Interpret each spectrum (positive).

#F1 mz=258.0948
high [> 40 %] | 258.0942 [precursor]
mid [10–40 %] | 70.0658 [C4H8N+] / 104.1074 [C5H14NO+]
low [≤ 10 %] | 60.0562 / 72.0814 [C4H10N+] / 83.0605 / 84.0448 [C4H6NO+] / 84.0813 [C5H10N+] / 84.9600 / 86.0968 [C5H12N+] / 102.0550 [C4H8NO2+] / 110.0714 / 114.0663 / 125.0000 / 125.0706 / 129.1023 / 130.0858 [C6H12NO2+] / 131.0186 / 141.1020 / 142.0318 / 144.0509 / 146.0262 / 152.0704 [C8H10NO2+] / 169.0966 / 175.1190 / 176.9374 / 177.0239 / 186.0601 / 187.1071 / 195.1111 / 204.9323 / 211.1076 / 212.1044 / 213.0240 / 213.0434 / 231.0546
Call: Ion formula C9H17NNaO6+; adduct and structure open. Another ion of the same compound would help confirm this. Confidence 0.93. tR 21 s.

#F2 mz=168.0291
high [> 40 %] | 140.0341 [C6H6NO3+ loss of CO] / 168.0291 [precursor]
mid [10–40 %] | 121.0843
low [≤ 10 %] | 94.0291 [C5H4NO+ loss of C2H2O3] / 112.0395 [C5H6NO2+ loss of C2O2] / 120.0809 / 141.0378
Call: Ion formula C7H6NO4+; adduct and structure open. Class: Pyridines and derivatives. Confidence 1.00. tR 28 s.

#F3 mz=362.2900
high [> 40 %] | 362.2899 [precursor]
mid [10–40 %] | 326.2674 / 344.2787 [C19H38NO4+ loss of H2O]
low [≤ 10 %] | 83.0469 / 84.0809 [C5H10N+] / 103.9247 / 114.0918 [C6H12NO+] / 308.1097
Call: Ion formula C19H40NO5+; adduct and structure open. Confidence 0.98. tR 134 s.

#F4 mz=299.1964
high [> 40 %] | 123.0554 [C6H7N2O+] / 299.1964 [precursor]
mid [10–40 %] | 84.0813 [C5H10N+] / 141.0659 [C6H9N2O2+]
low [≤ 10 %] | 86.0965 [C5H12N+] / 123.0468 / 281.1834
Call: Best ion formula, uncertain: C15H27N2O4+. Confidence 0.50. tR 153 s.

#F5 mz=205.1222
high [> 40 %] | 159.1166 [C12H15+ loss of CH2O2] / 177.1271 [C12H17O+ loss of CO] / 205.1221 [precursor]
mid [10–40 %] | 91.0546 [C7H7+] / 105.0701 [C8H9+] / 117.0700 [C9H9+ loss of C4H8O2] / 121.0649 [C8H9O+ loss of C5H8O] / 131.0853 [C10H11+ loss of C3H6O2] / 145.1011 [C11H13+ loss of C2H4O2] / 169.1009 [C13H13+ loss of 2 H2O] / 187.1116 [C13H15O+ loss of H2O]
low [≤ 10 %] | 74.9033 / 79.0548 [C6H7+] / 81.0706 [C6H9+] / 93.0703 [C7H9+] / 107.0493 [C7H7O+ loss of C6H10O] / 107.0858 [C8H11+ loss of C5H6O2] / 108.9437 / 109.0650 [C7H9O+ loss of C6H8O] / 119.0857 [C9H11+ loss of C4H6O2] / 141.0698 [C11H9+ loss of C2H8O2] / 146.0600 / 163.1116 [C11H15O+ loss of C2H2O] / 177.0913 [C11H13O2+ loss of C2H4] / 187.0741 / 188.0700
Call: Ion formula C13H17O2+; adduct and structure open. Confidence 0.99. tR 183 s.

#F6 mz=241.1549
high [> 40 %] | 154.1225 [C9H16NO+ loss of C3H5NO2] / 223.1439 [C12H19N2O2+ loss of H2O]
mid [10–40 %] | 70.0295 [C3H4NO+] / 172.1333 [C9H18NO2+ loss of C3H3NO] / 180.1384 [C11H18NO+ loss of CH3NO2]
low [≤ 10 %] | 50.0545 / 56.0502 [C3H6N+] / 81.0704 [C6H9+] / 95.0860 [C7H11+] / 107.0859 [C8H11+] / 109.1015 [C8H13+] / 135.1173 [C10H15+] / 137.0962 [C9H13O+] / 148.1826 / 152.1070 [C9H14NO+ loss of C3H7NO2] / 177.1110 / 177.1257 / 203.1286
Call: Ion formula C12H21N2O3+; adduct and structure open. Confidence 0.92. tR 185 s.

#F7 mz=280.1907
high [> 40 %] | 280.1908 [precursor]
mid [10–40 %] | 262.1800 [C16H24NO2+ loss of H2O]
low [≤ 10 %] | 56.8924 / 57.8882 / 70.0658 [C4H8N+] / 81.0705 [C6H9+] / 83.0861 [C6H11+] / 95.0863 [C7H11+] / 106.8641 / 107.0862 [C8H11+] / 128.0321 / 180.1023 [C10H14NO2+] / 234.1849 [C15H24NO+ loss of CH2O2]
Call: Ion formula C16H26NO3+; adduct and structure open. Confidence 0.98. tR 208 s.
Possible structures for C16H25NO3 [M+H]+ (probability): Penicillenol B1, CC=C1C(O)=C(C(=O)C(C)CCCCCC)C(=O)N1C, p=0.26 | Pyreudione E, CCCCCCCC(O)=C1C(=O)C2CCCCN2C1=O, p=0.07 | something else, p=0.67

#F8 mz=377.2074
high [> 40 %] | 324.1588 [C20H22NO3+ loss of 2 H2O + NH3] / 341.1859 [C20H25N2O3+ loss of 2 H2O] / 342.1690 [C20H24NO4+ loss of H2O + NH3] / 377.2067 [precursor]
mid [10–40 %] | 221.0921 [C11H13N2O3+] / 282.1484 [C18H20NO2+ loss of C2H9NO3] / 296.1641 [C19H22NO2+ loss of CH7NO3] / 306.1490 [C20H20NO2+ loss of H9NO3] / 314.1740 / 323.1752 [C20H23N2O2+ loss of 3 H2O] / 359.1962 [C20H27N2O4+ loss of H2O] / 360.1779
low [≤ 10 %] | 67.0549 [C5H7+] / 95.0861 [C7H11+] / 130.0653 [C9H8N+] / 146.0600 [C9H8NO+] / 149.0711 [C8H9N2O+] / 158.0599 [C10H8NO+] / 172.0756 [C11H10NO+] / 175.0869 [C10H11N2O+] / 184.0757 [C12H10NO+] / 188.0704 [C11H10NO2+] / 192.0657 [C10H10NO3+] / 196.0759 [C13H10NO+] / 198.0919 [C13H12NO+] / 200.0708 [C12H10NO2+] / 218.0804 [C12H12NO3+] / 222.0918 / 278.1528 / 288.1373 / 298.1789 / 300.1597 [C18H22NO3+ loss of C2H7NO2] / 313.1904 [C19H25N2O2+ loss of CH2O2 + H2O] / 316.1903 [C19H26NO3+ loss of CH3NO2] / 325.1627 / 343.1743
Call: Best ion formula, uncertain: C20H29N2O5+. Confidence 0.80. tR 208 s.

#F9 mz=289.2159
high [> 40 %] | 147.1167 [C11H15+] / 253.1949 [C19H25+ loss of 2 H2O] / 271.2056 [C19H27O+ loss of H2O] / 289.2160 [precursor]
mid [10–40 %] | 81.0705 [C6H9+] / 91.0547 [C7H7+] / 93.0704 [C7H9+] / 95.0862 [C7H11+] / 105.0697 [C8H9+] / 107.0860 [C8H11+] / 109.1015 [C8H13+] / 119.0857 [C9H11+] / 121.1014 [C9H13+] / 123.0811 / 131.0855 [C10H11+] / 133.1013 [C10H13+] / 135.1169 [C10H15+] / 145.1013 [C11H13+] / 149.1326 [C11H17+] / 157.1014 [C12H13+] / 159.1172 [C12H15+] / 161.1327 [C12H17+] / 171.1166 [C13H15+] / 173.1326 [C13H17+] / 183.1170 / 187.1480 [C14H19+] / 197.1323 / 199.1488 [C15H19+ loss of C4H10O2] / 201.1637 [C15H21+ loss of C4H8O2] / 213.1641 [C16H21+ loss of C3H8O2] / 215.1788 / 225.1634 [C17H21+ loss of C2H8O2] / 229.1950 / 243.1749 / 243.2104 / 271.1701
Call: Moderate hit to Dehydroepiandrosterone, C12CCC(=O)C1(C)CCC1C2CC=C2CC(O)CCC21C; C19H28O2 as [M+H]+. The formula is firmer than the structure. Ambiguous: androstanedione (CC12CCC3C(CCC4CC(=O)CCC43C)C1CCC2=O) fits too. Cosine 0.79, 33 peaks. tR 216 s.

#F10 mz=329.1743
high [> 40 %] | 201.0910 [C13H13O2+] / 329.1746 [precursor]
mid [10–40 %] | 189.0909 / 227.1065 [C15H15O2+] / 283.1692 [C19H23O2+ loss of CH2O2]
low [≤ 10 %] | 81.0705 / 95.0860 / 107.0858 [C8H11+] / 119.0860 / 121.1014 / 131.0856 [C10H11+] / 133.1013 / 143.0853 / 145.1011 / 157.1012 / 159.0805 / 159.1172 / 160.1201 / 161.0599 [C10H9O2+] / 161.0964 [C11H13O+] / 169.1013 / 171.0799 [C12H11O+] / 173.0957 [C12H13O+] / 183.1166 / 185.0959 / 187.1122 [C13H15O+] / 199.1114 [C14H15O+] / 202.0948 / 213.0910 [C14H13O2+] / 228.1097 / 237.1637 / 241.1576 / 254.1988 / 265.1586 [C19H21O+ loss of CH2O2 + H2O] / 284.1726 / 310.2251
Call: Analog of 1,4a-dimethyl-9-oxo-7-propan-2-yl-3,4,10,10a-tetrahydro-2H-phenanthrene-1-carboxylic acid (CC(C)c1ccc2c(c1)C(=O)CC1C(C)(C(=O)O)CCCC21C); mass difference +13.9793, +O -H2. So [M+H]+ of C20H24O4. The link is tentative. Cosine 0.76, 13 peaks. tR 239 s.

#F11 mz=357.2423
high [> 40 %] | 339.2309 [C23H31O2+ loss of H2O]
mid [10–40 %] | 67.0550 [C5H7+] / 79.0547 [C6H7+] / 81.0703 [C6H9+] / 93.0704 [C7H9+] / 95.0861 [C7H11+] / 105.0700 [C8H9+] / 107.0857 [C8H11+] / 109.1014 [C8H13+] / 119.0858 [C9H11+] / 121.1012 [C9H13+] / 133.1012 [C10H13+] / 135.1174 [C10H15+] / 145.1014 [C11H13+] / 146.1048 / 147.1163 [C11H15+] / 148.1201 / 157.1010 [C12H13+] / 159.1170 [C12H15+] / 161.1323 [C12H17+] / 169.1006 [C13H13+] / 171.1174 [C13H15+] / 183.1172 [C14H15+] / 211.1482 [C16H19+] / 213.1273 / 213.1632 / 214.1667 / 229.1591 / 239.1435 / 241.1588 / 245.1548 / 267.1750 / 293.2269 [C22H29+ loss of CH2O2 + H2O] / 297.2203 / 311.2377 / 321.2207 [C23H29O+ loss of 2 H2O]
Call: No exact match. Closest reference: Gitoxigenin, CC12CCC(O)CC1CCC1C2CCC2(C)C(C3=CC(=O)OC3)C(O)CC12O ([M+H-H2O]+ 373.2373), shifted by -15.9949 (-O). That gives C23H33O3+. Treat the relationship as a lead only. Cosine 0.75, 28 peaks. tR 255 s.

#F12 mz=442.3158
high [> 40 %] | 332.2942 [C22H38NO+] / 360.2892 [C23H38NO2+ loss of CH6O4] / 378.2999 [C23H40NO3+ loss of CH2O2 + H2O] / 406.2942 [C24H40NO4+ loss of 2 H2O]
mid [10–40 %] | 81.0704 [C6H9+] / 95.0860 [C7H11+] / 109.1013 [C8H13+] / 119.0855 [C9H11+] / 121.1015 [C9H13+] / 335.2937 [C22H39O2+] / 342.2793 [C23H36NO+] / 350.3048 [C22H40NO2+ loss of C2H4O4] / 361.2914 / 396.3119 [C23H42NO4+ loss of CH2O2] / 442.3180 [precursor]
low [≤ 10 %] | 55.0550 [C4H7+] / 67.0550 [C5H7+] / 69.0704 [C5H9+] / 70.0658 [C4H8N+] / 83.0860 [C6H11+] / 93.0703 [C7H9+] / 105.0703 [C8H9+] / 107.0859 [C8H11+] / 123.0809 [C8H11O+] / 133.1013 [C10H13+] / 135.0803 [C9H11O+] / 135.1168 [C10H15+] / 145.1010 [C11H13+] / 147.1166 [C11H15+] / 149.0961 [C10H13O+] / 161.1320 [C12H17+] / 173.1325 [C13H17+] / 196.2058 [C13H26N+] / 379.3032 / 407.2996 / 424.3061 [C24H42NO5+ loss of H2O]
Call: Likely formula C24H43NO6 ([M+H]+, ion C24H44NO6+). Confidence 0.83. tR 294 s.

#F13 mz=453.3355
high [> 40 %] | 95.0861 [C7H11+] / 107.0858 [C8H11+] / 119.0857 [C9H11+] / 121.1013 [C9H13+] / 133.1011 [C10H13+] / 145.1012 [C11H13+] / 187.1480 [C14H19+] / 189.1642 [C14H21+] / 201.1637 [C15H21+] / 219.1743 [C15H23O+]
mid [10–40 %] | 81.0705 [C6H9+] / 93.0702 [C7H9+] / 105.0703 [C8H9+] / 109.1016 [C8H13+] / 123.1171 [C9H15+] / 131.0857 [C10H11+] / 135.1163 [C10H15+] / 147.1167 [C11H15+] / 149.1324 [C11H17+] / 159.1169 [C12H15+] / 161.1328 [C12H17+] / 173.1327 [C13H17+] / 175.1483 [C13H19+] / 177.1639 [C13H21+] / 191.1429 [C13H19O+] / 191.1797 [C14H23+] / 199.1485 [C15H19+] / 203.1797 [C15H23+] / 205.1584 [C14H21O+] / 213.1632 [C16H21+] / 215.1796 [C16H23+] / 217.1581 [C15H21O+] / 235.1683 / 407.3308 [C29H43O+ loss of CH2O2] / 413.2689 / 453.3393 [precursor]
Call: Ion formula C30H45O3+; adduct and structure open. Class: Prenol lipids. Confidence 1.00. tR 319 s.

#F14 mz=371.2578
high [> 40 %] | 371.2576 [precursor]
mid [10–40 %] | 81.0705 / 93.0704 / 95.0859 [C7H11+] / 107.0856 [C8H11+] / 109.1016 / 119.0852 [C9H11+] / 121.1012 [C9H13+] / 133.1011 [C10H13+] / 135.1170 [C10H15+] / 147.1168 [C11H15+] / 149.1323 [C11H17+] / 161.0963 [C11H13O+] / 161.1325 [C12H17+] / 175.1480 [C13H19+] / 177.1273 [C12H17O+] / 199.1490 [C15H19+] / 235.1695 [C15H23O2+] / 353.2490
low [≤ 10 %] | 115.0756 / 115.9968 / 147.0804 [C10H11O+] / 149.0966 [C10H13O+] / 159.1166 [C12H15+] / 163.1114 [C11H15O+] / 173.1329 [C13H17+] / 175.1119 [C12H15O+] / 187.1490 / 217.1564 / 236.1714 / 243.1735 / 275.2007
Call: [M+H]+ of C24H34O3; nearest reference CC(CCC(=O)O)C1CCC2C3=CC=C4CC(=O)CCC4(C)C3CCC21C, or a close isomer. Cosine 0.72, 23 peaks. tR 370 s.

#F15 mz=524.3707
high [> 40 %] | 104.1073 [C5H14NO+] / 184.0731 [C5H15NO4P+]
mid [10–40 %] | 86.0971 [C5H12N+]
low [≤ 10 %] | 60.0815 [C3H10N+] / 524.3697 [precursor]
Call: Ion formula C26H55NO7P+; adduct and structure open. Confidence 1.00. tR 412 s.

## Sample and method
Organism: Rattus norvegicus
Acquired on: Q Exactive
Run details: treatment: control diet; method: C18 reverse phase, positive mode, Q Exactive; extract: methanol-water methanol-water (1:1); material: feces; strain: Sprague Dawley; latitude and longitude as deposited: 42.06 N, 87.67 W; time: time point 2
Data set: ONR Primary - Stool and Plasma
